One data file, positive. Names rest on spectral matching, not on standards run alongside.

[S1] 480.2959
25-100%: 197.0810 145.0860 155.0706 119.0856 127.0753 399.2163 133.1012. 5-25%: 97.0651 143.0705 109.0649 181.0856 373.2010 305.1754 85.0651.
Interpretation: The ion is C26H42NO7+. Retention time: 322 s.
Annotated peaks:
85.0651 C5H9O+
97.0651 C6H9O+
109.0649 C7H9O+
119.0856 C9H11+
127.0753 C7H11O2+
133.1012 C10H13+
143.0705 C7H11O3+
145.0860 C7H13O3+
155.0706 C8H11O3+
181.0856 C10H13O3+
197.0810 C10H13O4+
305.1754 C18H25O4+
399.2163 C24H31O5+ (C2H11NO2 lost)

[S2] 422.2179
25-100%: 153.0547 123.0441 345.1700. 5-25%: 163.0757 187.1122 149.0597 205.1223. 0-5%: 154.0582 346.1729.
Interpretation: C22H28O7, seen as [M+NH4]+. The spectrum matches [1-(3,4-dihydroxy-5-methoxyphenyl)-7-(3,4-dihydroxyphenyl)heptan-3-yl] acetate, COc1cc(CCC(CCCCc2ccc(O)c(O)c2)OC(C)=O)cc(O)c1O (MSI level 2). Retention time: 421 s.
Annotated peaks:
123.0441 C7H7O2+ from *Cc1ccc(O)c(O)c1
149.0597 C9H9O2+
153.0547 C8H9O3+ from *Cc1cc(O)c(O)c(OC)c1
163.0757 C10H11O2+
187.1122 C13H15O+
205.1223 C13H17O2+
345.1700 C20H25O5+ from *C(CCCCc1ccc(O)c(O)c1)CCc1cc(O)c(O)c(OC)c1

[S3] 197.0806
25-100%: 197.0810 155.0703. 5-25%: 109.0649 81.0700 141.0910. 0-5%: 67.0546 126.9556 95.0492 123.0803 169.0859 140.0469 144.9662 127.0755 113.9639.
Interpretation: The ion is C10H13O4+. Likely class: Organooxygen compounds. May be an in-source fragment. Retention time: 377 s.
Annotated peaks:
67.0546 C5H7+
81.0700 C6H9+
95.0492 C6H7O+
109.0649 C7H9O+ (C3H4O3 lost)
123.0803 C8H11O+ (C2H2O3 lost)
127.0755 C7H11O2+ (C3H2O2 lost)
141.0910 C8H13O2+ (C2O2 lost)
155.0703 C8H11O3+ (C2H2O lost)
169.0859 C9H13O3+ (CO lost)
197.0810 precursor

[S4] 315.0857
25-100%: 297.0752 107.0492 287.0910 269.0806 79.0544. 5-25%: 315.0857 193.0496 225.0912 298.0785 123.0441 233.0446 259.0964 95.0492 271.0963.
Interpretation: The ion is C17H15O6+. Retention time: 355 s.
Annotated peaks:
79.0544 C6H7+
95.0492 C6H7O+
107.0492 C7H7O+
123.0441 C7H7O2+
193.0496 C10H9O4+
225.0912 C15H13O2+ (C2H2O4 lost)
233.0446 C12H9O5+ (C5H6O lost)
259.0964 C15H15O4+ (C2O2 lost)
269.0806 C16H13O4+ (CH2O2 lost)
271.0963 C16H15O4+ (CO2 lost)
287.0910 C16H15O5+ (CO lost)
297.0752 C17H13O5+ (H2O lost)
315.0857 precursor

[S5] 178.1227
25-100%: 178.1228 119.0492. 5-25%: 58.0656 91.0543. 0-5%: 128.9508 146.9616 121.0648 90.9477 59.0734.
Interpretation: The ion is C11H16NO+. Likely class: Benzene and substituted derivatives. Retention time: 419 s.
Annotated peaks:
58.0656 C3H8N+
91.0543 C7H7+ (C4H9NO lost)
119.0492 C8H7O+ (C3H9N lost)
121.0648 C8H9O+ (C3H7N lost)
178.1228 precursor
Candidates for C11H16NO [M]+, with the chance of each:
(3-formylphenyl)methyl-trimethylazanium, C[N+](C)(C)Cc1cccc(C=O)c1: 34%
(2-formylphenyl)methyl-trimethylazanium, C[N+](C)(C)Cc1ccccc1C=O: 27%
trimethyl(phenacyl)azanium, C[N+](C)(C)CC(=O)c1ccccc1: 16%
(4-formylphenyl)methyl-trimethylazanium, C[N+](C)(C)Cc1ccc(C=O)cc1: 4%
something else: 19%

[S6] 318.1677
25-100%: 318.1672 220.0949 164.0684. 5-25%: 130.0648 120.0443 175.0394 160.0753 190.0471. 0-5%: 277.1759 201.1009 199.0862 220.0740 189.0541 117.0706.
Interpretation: Ion C16H25NNaO4+, likely [M+Na]+ of C16H25NO4; structure open. Retention time: 339 s.
Annotated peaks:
117.0706 C9H9+
120.0443 C7H6NO+
130.0648 C9H8N+
160.0753 C10H10NO+
164.0684 C7H11NNaO2+
190.0471 C8H9NNaO3+
220.0949 C10H15NNaO3+ (C6H10O lost)
318.1672 precursor
Candidates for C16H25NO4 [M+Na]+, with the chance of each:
CCC=C(C)C(O)C(C)C(=O)N1C(=O)OC2CCCCC21 (in silico): 14%
something else: 86%

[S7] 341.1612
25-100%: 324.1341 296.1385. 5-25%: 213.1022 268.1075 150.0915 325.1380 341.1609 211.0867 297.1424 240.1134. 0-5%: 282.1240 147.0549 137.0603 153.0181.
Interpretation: Tentative composition C18H21N4O3+. Retention time: 314 s.
Annotated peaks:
150.0915 C9H12NO+
211.0867 C13H11N2O+
213.1022 C13H13N2O+
240.1134 C14H14N3O+
268.1075 C15H14N3O2+ (C3H7NO lost)
282.1240 C16H16N3O2+ (C2H5NO lost)
296.1385 C17H18N3O2+ (CH3NO lost)
324.1341 C18H18N3O3+ (NH3 lost)
341.1609 precursor
Candidates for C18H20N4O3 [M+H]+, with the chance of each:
aurantiomide C, CC(C)C=C1NC(=O)C(CCC(N)=O)n2c1nc1ccccc1c2=O: 49%
something else: 51%

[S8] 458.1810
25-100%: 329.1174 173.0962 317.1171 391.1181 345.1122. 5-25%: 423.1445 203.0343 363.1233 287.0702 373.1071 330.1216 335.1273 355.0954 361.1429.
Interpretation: C24H24O8, [M+NH4]+: Butyrolactone III or an isomer (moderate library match). Oc1ccc(CC2(C(=O)OC)OC(=O)C(O)=C2c2ccc(O)cc2)cc1CC1OC1(C)C. (Lipids and lipid-like molecules > Fatty Acyls). Retention time: 397 s.
Annotated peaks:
173.0962 C12H13O+
203.0343 C11H7O4+
317.1171 C21H17O3+
329.1174 C22H17O3+
335.1273 C21H19O4+
345.1122 C22H17O4+
355.0954 C23H15O4+
363.1233 C22H19O5+ (C2H9NO3 lost)
373.1071 C23H17O5+ (CH11NO3 lost)
391.1181 C23H19O6+ (CH9NO2 lost)
423.1445 C24H23O7+ (H2O + NH3 lost)

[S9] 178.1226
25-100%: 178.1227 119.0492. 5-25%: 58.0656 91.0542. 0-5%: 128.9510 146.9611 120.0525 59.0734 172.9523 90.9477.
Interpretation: The ion is C11H16NO+. Likely class: Benzene and substituted derivatives. Retention time: 384 s.
Annotated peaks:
58.0656 C3H8N+
91.0542 C7H7+ (C4H9NO lost)
119.0492 C8H7O+ (C3H9N lost)
178.1227 precursor
Candidates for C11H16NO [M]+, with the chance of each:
(3-formylphenyl)methyl-trimethylazanium, C[N+](C)(C)Cc1cccc(C=O)c1: 34%
(2-formylphenyl)methyl-trimethylazanium, C[N+](C)(C)Cc1ccccc1C=O: 27%
trimethyl(phenacyl)azanium, C[N+](C)(C)CC(=O)c1ccccc1: 16%
(4-formylphenyl)methyl-trimethylazanium, C[N+](C)(C)Cc1ccc(C=O)cc1: 4%
something else: 19%

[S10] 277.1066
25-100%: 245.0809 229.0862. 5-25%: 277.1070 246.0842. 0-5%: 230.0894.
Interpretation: Ion C15H17O5+, likely [M+H]+ of C15H16O5; structure open. Retention time: 402 s.
Annotated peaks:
229.0862 C14H13O3+ (CH4O2 lost)
245.0809 C14H13O4+ (CH4O lost)
277.1070 precursor
Candidates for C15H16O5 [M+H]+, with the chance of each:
C=C(C)C(Cc1cc2ccc(=O)oc2cc1OC)OO: 8%
COc1cc2oc(=O)ccc2cc1C=CC(C)(C)OO (in silico): 7%
something else: 85%

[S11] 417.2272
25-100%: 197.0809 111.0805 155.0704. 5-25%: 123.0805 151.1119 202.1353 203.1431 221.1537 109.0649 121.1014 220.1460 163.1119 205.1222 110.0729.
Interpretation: The ion is C24H33O6+. Retention time: 377 s.
Annotated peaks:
109.0649 C7H9O+
111.0805 C7H11O+
121.1014 C9H13+
123.0805 C8H11O+
151.1119 C10H15O+
155.0704 C8H11O3+
163.1119 C11H15O+
197.0809 C10H13O4+
202.1353 C14H18O+•
203.1431 C14H19O+
205.1222 C13H17O2+
221.1537 C14H21O2+
Candidates, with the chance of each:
Penicyrone B, COc1c(C)c(C(C)(O)C=C(C)C(O)C(C)=CC2(C)OC(C)C3(C)OC23)oc(=O)c1C as [M+H-H2O]+: 30%
Verrucosidin, COc1c(C)c(C2(C)OC2C(C)=CC(C)=CC2(C)OC(C)C3(C)OC23)oc(=O)c1C as [M+H]+: 23%
Verrucosidinol, COc1c(C)c(C(C)(O)C(O)C(C)=CC(C)=CC2(C)OC(C)C3(C)OC23)oc(=O)c1C as [M+H-H2O]+: 17%
Methyl norpenicyrone, COc1cc(=O)oc(C(C)(O)C=C(C)C(OC)C(C)=CC2(C)OC(C)C3(C)OC23)c1C as [M+H-H2O]+: 6%
something else: 24%

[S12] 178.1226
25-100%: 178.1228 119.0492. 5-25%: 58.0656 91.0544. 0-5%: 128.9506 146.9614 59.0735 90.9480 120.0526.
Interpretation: The ion is C11H16NO+. Likely class: Benzene and substituted derivatives. Retention time: 316 s.
Annotated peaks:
58.0656 C3H8N+
91.0544 C7H7+ (C4H9NO lost)
119.0492 C8H7O+ (C3H9N lost)
178.1228 precursor
Candidates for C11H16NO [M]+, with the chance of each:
(3-formylphenyl)methyl-trimethylazanium, C[N+](C)(C)Cc1cccc(C=O)c1: 34%
(2-formylphenyl)methyl-trimethylazanium, C[N+](C)(C)Cc1ccccc1C=O: 27%
trimethyl(phenacyl)azanium, C[N+](C)(C)CC(=O)c1ccccc1: 16%
(4-formylphenyl)methyl-trimethylazanium, C[N+](C)(C)Cc1ccc(C=O)cc1: 4%
something else: 19%

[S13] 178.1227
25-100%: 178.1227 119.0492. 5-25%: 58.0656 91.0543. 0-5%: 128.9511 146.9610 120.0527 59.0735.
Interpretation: The ion is C11H16NO+. Likely class: Benzene and substituted derivatives. Retention time: 407 s.
Annotated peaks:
58.0656 C3H8N+
91.0543 C7H7+ (C4H9NO lost)
119.0492 C8H7O+ (C3H9N lost)
178.1227 precursor
Candidates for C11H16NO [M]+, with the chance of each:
(3-formylphenyl)methyl-trimethylazanium, C[N+](C)(C)Cc1cccc(C=O)c1: 34%
(2-formylphenyl)methyl-trimethylazanium, C[N+](C)(C)Cc1ccccc1C=O: 27%
trimethyl(phenacyl)azanium, C[N+](C)(C)CC(=O)c1ccccc1: 16%
(4-formylphenyl)methyl-trimethylazanium, C[N+](C)(C)Cc1ccc(C=O)cc1: 4%
something else: 19%

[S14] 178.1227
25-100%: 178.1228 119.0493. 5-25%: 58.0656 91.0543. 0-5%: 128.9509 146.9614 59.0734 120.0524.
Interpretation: The ion is C11H16NO+. Likely class: Benzene and substituted derivatives. Retention time: 397 s.
Annotated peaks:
58.0656 C3H8N+
91.0543 C7H7+ (C4H9NO lost)
119.0493 C8H7O+ (C3H9N lost)
178.1228 precursor
Candidates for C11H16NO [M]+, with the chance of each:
(3-formylphenyl)methyl-trimethylazanium, C[N+](C)(C)Cc1cccc(C=O)c1: 34%
(2-formylphenyl)methyl-trimethylazanium, C[N+](C)(C)Cc1ccccc1C=O: 27%
trimethyl(phenacyl)azanium, C[N+](C)(C)CC(=O)c1ccccc1: 16%
(4-formylphenyl)methyl-trimethylazanium, C[N+](C)(C)Cc1ccc(C=O)cc1: 4%
something else: 19%

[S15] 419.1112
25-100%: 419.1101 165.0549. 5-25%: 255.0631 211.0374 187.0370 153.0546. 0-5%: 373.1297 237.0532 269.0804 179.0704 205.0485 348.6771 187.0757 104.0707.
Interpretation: Ion C22H20NaO7+, likely [M+Na]+ of C22H20O7; structure open. Likely class: Azaphilones. Retention time: 401 s.
Annotated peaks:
153.0546 C8H9O3+
165.0549 C9H9O3+
179.0704 C10H11O3+
187.0370 C9H8NaO3+
187.0757 C12H11O2+
211.0374 C11H8NaO3+
237.0532 C13H10NaO3+
255.0631 C13H12NaO4+
269.0804 C16H13O4+
419.1101 precursor
Candidates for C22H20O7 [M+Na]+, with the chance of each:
CC=CC1=CC2=CC(=O)C(C)(OC(=O)c3c(C)cc(O)cc3OC)C(=O)C2=CO1: 30%
something else: 70%

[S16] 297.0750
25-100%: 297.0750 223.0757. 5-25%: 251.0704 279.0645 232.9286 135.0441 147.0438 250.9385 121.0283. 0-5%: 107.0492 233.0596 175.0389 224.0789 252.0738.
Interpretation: Tentative composition C17H13O5+. Retention time: 322 s.
Annotated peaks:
107.0492 C7H7O+
121.0283 C7H5O2+
135.0441 C8H7O2+
147.0438 C9H7O2+
175.0389 C10H7O3+
223.0757 C15H11O2+ (C2H2O3 lost)
233.0596 C16H9O2+ (CH2O2 + H2O lost)
251.0704 C16H11O3+ (CH2O2 lost)
279.0645 C17H11O4+ (H2O lost)
297.0750 precursor
Candidates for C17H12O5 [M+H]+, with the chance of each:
aspulvinone E, O=C1OC(=Cc2ccc(O)cc2)C(O)=C1c1ccc(O)cc1: 31%
Gyrocyanin, O=C1C(O)=C(c2ccc(O)cc2)C(=O)C1c1ccc(O)cc1: 4%
something else: 65%

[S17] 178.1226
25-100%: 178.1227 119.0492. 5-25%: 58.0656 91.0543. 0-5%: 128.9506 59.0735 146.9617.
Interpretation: The ion is C11H16NO+. Retention time: 374 s.
Annotated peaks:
58.0656 C3H8N+
91.0543 C7H7+ (C4H9NO lost)
119.0492 C8H7O+ (C3H9N lost)
178.1227 precursor
Candidates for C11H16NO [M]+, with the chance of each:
(3-formylphenyl)methyl-trimethylazanium, C[N+](C)(C)Cc1cccc(C=O)c1: 34%
(2-formylphenyl)methyl-trimethylazanium, C[N+](C)(C)Cc1ccccc1C=O: 27%
trimethyl(phenacyl)azanium, C[N+](C)(C)CC(=O)c1ccccc1: 16%
(4-formylphenyl)methyl-trimethylazanium, C[N+](C)(C)Cc1ccc(C=O)cc1: 4%
something else: 19%

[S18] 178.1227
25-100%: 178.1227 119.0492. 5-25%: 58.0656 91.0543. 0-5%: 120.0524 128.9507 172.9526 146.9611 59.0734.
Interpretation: The ion is C11H16NO+. Likely class: Benzene and substituted derivatives. Retention time: 338 s.
Annotated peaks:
58.0656 C3H8N+
91.0543 C7H7+ (C4H9NO lost)
119.0492 C8H7O+ (C3H9N lost)
178.1227 precursor
Candidates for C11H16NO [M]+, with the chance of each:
(3-formylphenyl)methyl-trimethylazanium, C[N+](C)(C)Cc1cccc(C=O)c1: 34%
(2-formylphenyl)methyl-trimethylazanium, C[N+](C)(C)Cc1ccccc1C=O: 27%
trimethyl(phenacyl)azanium, C[N+](C)(C)CC(=O)c1ccccc1: 16%
(4-formylphenyl)methyl-trimethylazanium, C[N+](C)(C)Cc1ccc(C=O)cc1: 4%
something else: 19%

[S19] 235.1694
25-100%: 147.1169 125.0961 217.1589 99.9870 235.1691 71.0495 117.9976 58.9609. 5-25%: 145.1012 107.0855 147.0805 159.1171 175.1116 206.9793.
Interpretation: The ion is C15H23O2+. Retention time: 323 s.
Annotated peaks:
71.0495 C4H7O+
107.0855 C8H11+
125.0961 C8H13O+
145.1012 C11H13+ (C4H10O2 lost)
147.0805 C10H11O+ (C5H12O lost)
147.1169 C11H15+ (C4H8O2 lost)
159.1171 C12H15+ (C3H8O2 lost)
175.1116 C12H15O+ (C3H8O lost)
217.1589 C15H21O+ (H2O lost)
235.1691 precursor

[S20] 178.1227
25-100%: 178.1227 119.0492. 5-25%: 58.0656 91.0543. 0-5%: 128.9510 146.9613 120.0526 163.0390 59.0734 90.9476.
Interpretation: The ion is C11H16NO+. Likely class: Benzene and substituted derivatives. Retention time: 327 s.
Annotated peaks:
58.0656 C3H8N+
91.0543 C7H7+ (C4H9NO lost)
119.0492 C8H7O+ (C3H9N lost)
178.1227 precursor
Candidates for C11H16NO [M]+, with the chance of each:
(3-formylphenyl)methyl-trimethylazanium, C[N+](C)(C)Cc1cccc(C=O)c1: 34%
(2-formylphenyl)methyl-trimethylazanium, C[N+](C)(C)Cc1ccccc1C=O: 27%
trimethyl(phenacyl)azanium, C[N+](C)(C)CC(=O)c1ccccc1: 16%
(4-formylphenyl)methyl-trimethylazanium, C[N+](C)(C)Cc1ccc(C=O)cc1: 4%
something else: 19%

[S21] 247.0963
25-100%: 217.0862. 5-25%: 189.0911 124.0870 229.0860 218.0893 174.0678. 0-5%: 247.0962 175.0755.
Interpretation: The ion is C14H15O4+. Retention time: 345 s.
Annotated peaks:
189.0911 C12H13O2+ (C2H2O2 lost)
217.0862 C13H13O3+ (CH2O lost)
229.0860 C14H13O3+ (H2O lost)
247.0962 precursor

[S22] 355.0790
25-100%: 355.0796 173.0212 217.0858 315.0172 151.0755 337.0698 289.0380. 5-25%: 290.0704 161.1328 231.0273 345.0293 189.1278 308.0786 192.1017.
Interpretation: Ion C17H16NaO7+, likely [M+Na]+ of C17H16O7; structure open. Retention time: 349 s.
Annotated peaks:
151.0755 C9H11O2+
173.0212 C8H6NaO3+
217.0858 C13H13O3+
231.0273 C10H8NaO5+
337.0698 C17H14NaO6+ (H2O lost)
355.0796 precursor
Candidates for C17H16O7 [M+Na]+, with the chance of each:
sulochrin, COC(=O)c1cc(O)cc(OC)c1C(=O)c1c(O)cc(C)cc1O: 16%
COC(=O)Cc1cc(O)cc(O)c1C(=O)c1c(C)cc(O)cc1O: 7%
COC(=O)c1cc(OC)cc(O)c1C(=O)c1c(O)cc(C)cc1O: 6%
Methyl lecanorate, COC(=O)c1c(C)cc(OC(=O)c2c(C)cc(O)cc2O)cc1O: 3%
COC(=O)c1cc(O)cc(OC)c1C(=O)c1c(O)ccc(C)c1O: 3%
something else: 65%

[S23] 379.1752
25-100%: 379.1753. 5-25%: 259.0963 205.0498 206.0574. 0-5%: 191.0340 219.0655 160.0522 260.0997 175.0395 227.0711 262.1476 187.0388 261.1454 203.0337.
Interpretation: Formula C20H26O7, ion [M+H]+. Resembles [2,3-dihydroxy-1-(7-methoxy-2-oxochromen-6-yl)-3-methylbutyl] 3-methylbutanoate [IIN-based: Match] (COc1cc2oc(=O)ccc2cc1C(OC(=O)CC(C)C)C(O)C(C)(C)O) but not peak for peak; possibly an isomer. Retention time: 395 s.
Annotated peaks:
175.0395 C10H7O3+
187.0388 C11H7O3+
191.0340 C10H7O4+
203.0337 C11H7O4+
205.0498 C11H9O4+
206.0574 C11H10O4+•
219.0655 C12H11O4+
259.0963 C15H15O4+
379.1753 precursor

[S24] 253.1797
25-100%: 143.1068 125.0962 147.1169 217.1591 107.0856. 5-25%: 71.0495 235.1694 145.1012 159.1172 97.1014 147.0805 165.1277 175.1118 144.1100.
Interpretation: The ion is C15H25O3+. Retention time: 323 s.
Annotated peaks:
71.0495 C4H7O+
97.1014 C7H13+
107.0856 C8H11+
125.0962 C8H13O+
143.1068 C8H15O2+
147.1169 C11H15+
159.1172 C12H15+ (C3H10O3 lost)
165.1277 C11H17O+ (C4H8O2 lost)
175.1118 C12H15O+ (C3H10O2 lost)
217.1591 C15H21O+ (2 H2O lost)
235.1694 C15H23O2+ (H2O lost)

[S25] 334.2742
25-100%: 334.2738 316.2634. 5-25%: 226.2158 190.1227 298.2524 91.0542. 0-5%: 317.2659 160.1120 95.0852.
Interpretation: The ion is C21H36NO2+. Retention time: 442 s.
Annotated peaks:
91.0542 C7H7+
160.1120 C11H14N+
190.1227 C12H16NO+
226.2158 C14H28NO+
298.2524 C21H32N+ (2 H2O lost)
316.2634 C21H34NO+ (H2O lost)
334.2738 precursor

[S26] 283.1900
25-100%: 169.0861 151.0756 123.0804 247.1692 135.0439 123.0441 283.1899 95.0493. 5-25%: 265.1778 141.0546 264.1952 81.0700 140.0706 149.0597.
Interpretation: The ion is C16H27O4+. Retention time: 322 s.
Annotated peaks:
81.0700 C6H9+
95.0493 C6H7O+
123.0441 C7H7O2+
123.0804 C8H11O+
135.0439 C8H7O2+
141.0546 C7H9O3+
149.0597 C9H9O2+
151.0756 C9H11O2+
169.0861 C9H13O3+
247.1692 C16H23O2+ (2 H2O lost)
283.1899 precursor

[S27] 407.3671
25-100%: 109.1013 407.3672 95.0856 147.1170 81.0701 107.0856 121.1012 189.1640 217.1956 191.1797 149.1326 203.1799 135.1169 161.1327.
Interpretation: The ion is C30H47+. Retention time: 380 s.
Annotated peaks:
81.0701 C6H9+
95.0856 C7H11+
107.0856 C8H11+
109.1013 C8H13+
121.1012 C9H13+
135.1169 C10H15+
147.1170 C11H15+
149.1326 C11H17+
161.1327 C12H17+
189.1640 C14H21+
191.1797 C14H23+
203.1799 C15H23+
217.1956 C16H25+
407.3672 precursor

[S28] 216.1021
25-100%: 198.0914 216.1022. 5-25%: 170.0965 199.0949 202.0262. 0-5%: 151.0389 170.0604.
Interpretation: The ion is C13H14NO2+. May be an in-source fragment. Retention time: 358 s.
Annotated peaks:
170.0965 C12H12N+ (CH2O2 lost)
198.0914 C13H12NO+ (H2O lost)
216.1022 precursor

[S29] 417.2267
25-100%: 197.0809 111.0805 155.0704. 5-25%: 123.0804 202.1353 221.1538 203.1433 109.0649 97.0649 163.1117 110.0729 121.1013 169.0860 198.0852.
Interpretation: The ion is C24H33O6+. Likely class: Fatty Acyls. Retention time: 439 s.
Annotated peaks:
97.0649 C6H9O+
109.0649 C7H9O+
111.0805 C7H11O+
121.1013 C9H13+
123.0804 C8H11O+
155.0704 C8H11O3+
163.1117 C11H15O+
169.0860 C9H13O3+
197.0809 C10H13O4+
202.1353 C14H18O+•
203.1433 C14H19O+
221.1538 C14H21O2+
Candidates, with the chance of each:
Penicyrone B, COc1c(C)c(C(C)(O)C=C(C)C(O)C(C)=CC2(C)OC(C)C3(C)OC23)oc(=O)c1C as [M+H-H2O]+: 30%
Verrucosidin, COc1c(C)c(C2(C)OC2C(C)=CC(C)=CC2(C)OC(C)C3(C)OC23)oc(=O)c1C as [M+H]+: 23%
Verrucosidinol, COc1c(C)c(C(C)(O)C(O)C(C)=CC(C)=CC2(C)OC(C)C3(C)OC23)oc(=O)c1C as [M+H-H2O]+: 17%
Methyl norpenicyrone, COc1cc(=O)oc(C(C)(O)C=C(C)C(OC)C(C)=CC2(C)OC(C)C3(C)OC23)c1C as [M+H-H2O]+: 6%
something else: 24%

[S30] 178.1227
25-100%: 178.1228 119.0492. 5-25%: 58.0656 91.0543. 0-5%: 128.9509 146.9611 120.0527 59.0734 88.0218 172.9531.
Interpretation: The ion is C11H16NO+. Likely class: Benzene and substituted derivatives. Retention time: 353 s.
Annotated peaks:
58.0656 C3H8N+
91.0543 C7H7+ (C4H9NO lost)
119.0492 C8H7O+ (C3H9N lost)
178.1228 precursor
Candidates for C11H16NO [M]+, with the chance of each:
(3-formylphenyl)methyl-trimethylazanium, C[N+](C)(C)Cc1cccc(C=O)c1: 34%
(2-formylphenyl)methyl-trimethylazanium, C[N+](C)(C)Cc1ccccc1C=O: 27%
trimethyl(phenacyl)azanium, C[N+](C)(C)CC(=O)c1ccccc1: 16%
(4-formylphenyl)methyl-trimethylazanium, C[N+](C)(C)Cc1ccc(C=O)cc1: 4%
something else: 19%

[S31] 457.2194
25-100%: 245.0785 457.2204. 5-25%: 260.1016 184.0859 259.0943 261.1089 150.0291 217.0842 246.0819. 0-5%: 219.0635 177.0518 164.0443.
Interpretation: Ion C24H34NaO7+, likely [M+Na]+ of C24H34O7; structure open. Retention time: 360 s.
Annotated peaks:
184.0859 C11H13NaO+•
217.0842 C11H14NaO3+
245.0785 C12H14NaO4+
259.0943 C13H16NaO4+
260.1016 C13H17NaO4+•
261.1089 C13H18NaO4+
457.2204 precursor
Candidates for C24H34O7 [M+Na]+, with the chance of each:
Penicyrone B, COc1c(C)c(C(C)(O)C=C(C)C(O)C(C)=CC2(C)OC(C)C3(C)OC23)oc(=O)c1C: 24%
COc1c(C)c(C(C)=CC(C)(O)C(O)C(C)=CC2(C)OC(C)C3(C)OC23)oc(=O)c1C (in silico): 8%
something else: 68%

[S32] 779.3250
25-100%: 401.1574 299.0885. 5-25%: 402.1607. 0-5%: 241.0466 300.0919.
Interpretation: The ion is C40H52NaO14+. Likely class: Coumarins and derivatives. Retention time: 371 s.
Annotated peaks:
299.0885 C15H16NaO5+
401.1574 C20H26NaO7+

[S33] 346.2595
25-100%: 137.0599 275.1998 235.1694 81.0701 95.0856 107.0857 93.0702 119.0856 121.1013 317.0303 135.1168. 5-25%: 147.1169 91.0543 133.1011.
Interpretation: Ion C18H36NO5+, likely [M+NH4]+ of C18H32O5; structure open. Retention time: 337 s.
Annotated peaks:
81.0701 C6H9+
91.0543 C7H7+
93.0702 C7H9+
95.0856 C7H11+
107.0857 C8H11+
119.0856 C9H11+
121.1013 C9H13+
133.1011 C10H13+
135.1168 C10H15+
137.0599 C8H9O2+
147.1169 C11H15+
235.1694 C15H23O2+
275.1998 C18H27O2+ (H9NO3 lost)

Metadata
MS platform: Q-Exactive plus
Method: MS1 resolution 35K, TOP4
Dose: concentration level 1
Run type: standard
Material: NIH standard mixture
Data set: MassFuser evaluation - NIH and NIST datasets
Tags: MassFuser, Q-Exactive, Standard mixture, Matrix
